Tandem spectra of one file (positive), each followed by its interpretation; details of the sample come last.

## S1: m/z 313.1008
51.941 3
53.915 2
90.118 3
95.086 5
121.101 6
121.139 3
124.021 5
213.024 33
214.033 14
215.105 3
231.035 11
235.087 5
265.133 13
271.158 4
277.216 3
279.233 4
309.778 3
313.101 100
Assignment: Best ion formula, uncertain: C17H17N2O2S+. Retention time: 4.5 min.
Annotated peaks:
  313.101 C17H17N2O2S+ (precursor)
  265.133 C17H17N2O+ loss of OS
  235.087 C15H11N2O+ loss of C2H6OS
  231.035 C12H9NO2S+•
  214.033 C12H8NOS+ loss of C5H9NO
  213.024 C12H7NOS+•
  124.021 C6H6NS+
  121.101 C9H13+
  95.086 C7H11+

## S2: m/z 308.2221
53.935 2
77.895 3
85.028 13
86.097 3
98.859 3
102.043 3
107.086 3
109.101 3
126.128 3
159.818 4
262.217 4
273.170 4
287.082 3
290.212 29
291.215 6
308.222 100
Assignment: C18H30NO3+; most likely C18H29NO3 as [M+H]+. No structure assigned. Retention time: 3.3 min.
Annotated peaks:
  308.222 C18H30NO3+ (precursor)
  290.212 C18H28NO2+ loss of H2O
  262.217 C17H28NO+ loss of CH2O2
  126.128 C8H16N+
  109.101 C8H13+
  107.086 C8H11+
  86.097 C5H12N+
  85.028 C4H5O2+
Candidates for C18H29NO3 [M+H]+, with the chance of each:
  O=C(O)CC1(CN2CC3(CCCCC3)CC2=O)CCCCC1, p=0.44
  O=C(O)C1CCC1C(=O)N1CCCC1CCC1CCCCC1, p=0.03
  other, p=0.53

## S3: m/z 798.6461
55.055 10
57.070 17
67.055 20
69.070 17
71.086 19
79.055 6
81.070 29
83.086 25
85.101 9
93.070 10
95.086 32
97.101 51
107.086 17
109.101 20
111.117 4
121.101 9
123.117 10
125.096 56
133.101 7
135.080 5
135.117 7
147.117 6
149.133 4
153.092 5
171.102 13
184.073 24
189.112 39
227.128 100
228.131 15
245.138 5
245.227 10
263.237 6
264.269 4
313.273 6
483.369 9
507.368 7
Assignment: C46H88NO9+; most likely C46H84O9 as [M+NH4]+. No structure assigned. Retention time: 7.1 min.
Annotated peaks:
  483.369 C28H51O6+
  313.273 C19H37O3+
  264.269 C18H34N+
  263.237 C18H31O+
  245.227 C18H29+
  245.138 C12H21O5+
  227.128 C12H19O4+
  189.112 C9H17O4+
  184.073 C9H12O4+•
  171.102 C9H15O3+
  153.092 C9H13O2+
  147.117 C11H15+
  135.117 C10H15+
  135.080 C9H11O+
  133.101 C10H13+
  125.096 C8H13O+
  123.117 C9H15+
  121.101 C9H13+
  111.117 C8H15+
  109.101 C8H13+
  107.086 C8H11+
  97.101 C7H13+
  95.086 C7H11+
  93.070 C7H9+
  85.101 C6H13+
  83.086 C6H11+
  81.070 C6H9+
  79.055 C6H7+
  71.086 C5H11+
  69.070 C5H9+
  67.055 C5H7+
  57.070 C4H9+
  55.055 C4H7+

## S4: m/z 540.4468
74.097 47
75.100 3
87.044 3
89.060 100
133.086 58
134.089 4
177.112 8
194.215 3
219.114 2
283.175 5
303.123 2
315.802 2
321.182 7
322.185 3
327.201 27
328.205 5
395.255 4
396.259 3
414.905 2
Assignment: Composition C28H62NO8+; not identified further. Class: Organooxygen compounds. Retention time: 6.4 min.
Annotated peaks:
  327.201 C14H31O8+
  283.175 C12H27O7+

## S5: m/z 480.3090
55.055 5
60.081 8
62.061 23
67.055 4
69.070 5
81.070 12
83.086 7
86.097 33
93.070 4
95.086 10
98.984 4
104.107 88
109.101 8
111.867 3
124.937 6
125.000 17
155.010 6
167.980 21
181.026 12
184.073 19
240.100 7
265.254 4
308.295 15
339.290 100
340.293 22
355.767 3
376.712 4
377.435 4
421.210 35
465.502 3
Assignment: Composition C23H47NO7P+; not identified further. Class: Glycerophospholipids. Retention time: 5.2 min.
Annotated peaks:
  339.290 C21H39O3+
  308.295 C20H38NO+
  240.100 C8H19NO5P+
  184.073 C5H15NO4P+
  181.026 C5H10O5P+
  155.010 C3H8O5P+
  125.000 C2H6O4P+
  109.101 C8H13+
  104.107 C5H14NO+
  98.984 H4O4P+
  95.086 C7H11+
  93.070 C7H9+
  86.097 C5H12N+
  83.086 C6H11+
  81.070 C6H9+
  69.070 C5H9+
  67.055 C5H7+
  62.061 C2H8NO+
  60.081 C3H10N+
  55.055 C4H7+

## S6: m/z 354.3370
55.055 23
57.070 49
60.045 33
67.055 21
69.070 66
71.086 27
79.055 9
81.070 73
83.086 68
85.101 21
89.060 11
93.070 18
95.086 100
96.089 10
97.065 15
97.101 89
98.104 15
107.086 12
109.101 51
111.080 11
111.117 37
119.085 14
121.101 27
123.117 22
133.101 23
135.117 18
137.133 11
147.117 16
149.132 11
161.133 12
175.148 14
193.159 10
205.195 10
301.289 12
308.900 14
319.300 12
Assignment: Composition C22H44NO2+; not identified further. Retention time: 6.5 min.
Annotated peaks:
  319.300 C22H39O+ loss of H2O + NH3
  301.289 C22H37+ loss of 2 H2O + NH3
  193.159 C13H21O+
  175.148 C13H19+
  161.133 C12H17+
  149.132 C11H17+
  147.117 C11H15+
  137.133 C10H17+
  135.117 C10H15+
  133.101 C10H13+
  123.117 C9H15+
  121.101 C9H13+
  119.085 C9H11+
  111.117 C8H15+
  111.080 C7H11O+
  109.101 C8H13+
  107.086 C8H11+
  97.101 C7H13+
  97.065 C6H9O+
  95.086 C7H11+
  93.070 C7H9+
  85.101 C6H13+
  83.086 C6H11+
  81.070 C6H9+
  79.055 C6H7+
  71.086 C5H11+
  69.070 C5H9+
  67.055 C5H7+
  60.045 C2H6NO+
  57.070 C4H9+
  55.055 C4H7+

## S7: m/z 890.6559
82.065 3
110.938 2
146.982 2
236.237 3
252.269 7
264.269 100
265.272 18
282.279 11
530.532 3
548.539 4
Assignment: C48H92NO13+; most likely C48H91NO13 as [M+H]+. No structure assigned. Class: Sphingolipids. Retention time: 6.2 min.
Annotated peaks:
  282.279 C18H36NO+
  264.269 C18H34N+
  252.269 C17H34N+

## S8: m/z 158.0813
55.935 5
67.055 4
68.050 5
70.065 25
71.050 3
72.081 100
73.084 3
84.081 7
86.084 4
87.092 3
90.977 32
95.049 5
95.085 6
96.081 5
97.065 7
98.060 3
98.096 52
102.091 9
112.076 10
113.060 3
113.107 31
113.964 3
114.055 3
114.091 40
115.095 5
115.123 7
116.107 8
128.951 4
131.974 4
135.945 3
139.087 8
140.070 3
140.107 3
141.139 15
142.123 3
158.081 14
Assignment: C7H12NO3+; most likely C7H11NO3 as [M+H]+. No structure assigned. Retention time: 5.3 min.
Annotated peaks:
  158.081 C7H12NO3+ (precursor)
  114.091 C6H12NO+ loss of CO2
  112.076 C6H10NO+ loss of CH2O2
  102.091 C5H12NO+ loss of C2O2
  97.065 C6H9O+ loss of CH3NO2
  96.081 C6H10N+ loss of CH2O3
  95.049 C6H7O+ loss of CH5NO2
  84.081 C5H10N+ loss of C2H2O3
  72.081 C4H10N+ loss of C3H2O3
  70.065 C4H8N+ loss of C3H4O3
  68.050 C4H6N+ loss of C3H6O3
  67.055 C5H7+ loss of C2H5NO3

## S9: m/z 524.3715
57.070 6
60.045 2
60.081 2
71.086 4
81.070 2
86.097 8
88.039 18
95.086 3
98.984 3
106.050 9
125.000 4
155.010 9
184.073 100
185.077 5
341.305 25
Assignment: Composition C26H55NO7P+; not identified further. Retention time: 5.5 min.
Annotated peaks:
  341.305 C21H41O3+
  184.073 C5H15NO4P+
  155.010 C3H8O5P+
  106.050 C3H8NO3+
  88.039 C3H6NO2+
  86.097 C5H12N+
  71.086 C5H11+
  57.070 C4H9+

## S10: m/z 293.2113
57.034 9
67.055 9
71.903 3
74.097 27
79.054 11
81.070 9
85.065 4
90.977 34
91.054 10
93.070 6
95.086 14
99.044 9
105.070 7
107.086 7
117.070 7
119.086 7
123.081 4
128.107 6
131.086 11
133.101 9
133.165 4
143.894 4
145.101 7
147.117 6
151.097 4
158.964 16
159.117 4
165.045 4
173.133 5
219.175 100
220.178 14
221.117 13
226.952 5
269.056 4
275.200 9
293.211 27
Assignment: Composition C18H29O3+; not identified further. Retention time: 5.1 min.
Annotated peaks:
  293.211 C18H29O3+ (precursor)
  275.200 C18H27O2+ loss of H2O
  221.117 C13H17O3+ loss of C5H12
  219.175 C15H23O+ loss of C3H6O2
  173.133 C13H17+
  147.117 C11H15+
  145.101 C11H13+
  133.101 C10H13+
  131.086 C10H11+
  119.086 C9H11+
  117.070 C9H9+
  107.086 C8H11+
  105.070 C8H9+
  99.044 C5H7O2+
  95.086 C7H11+
  93.070 C7H9+
  91.054 C7H7+
  85.065 C5H9O+
  81.070 C6H9+
  79.054 C6H7+
  67.055 C5H7+
  57.034 C3H5O+

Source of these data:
Organism or sample type: Homo sapiens
MS platform: Q Exactive
Run details: material: human milk
Repository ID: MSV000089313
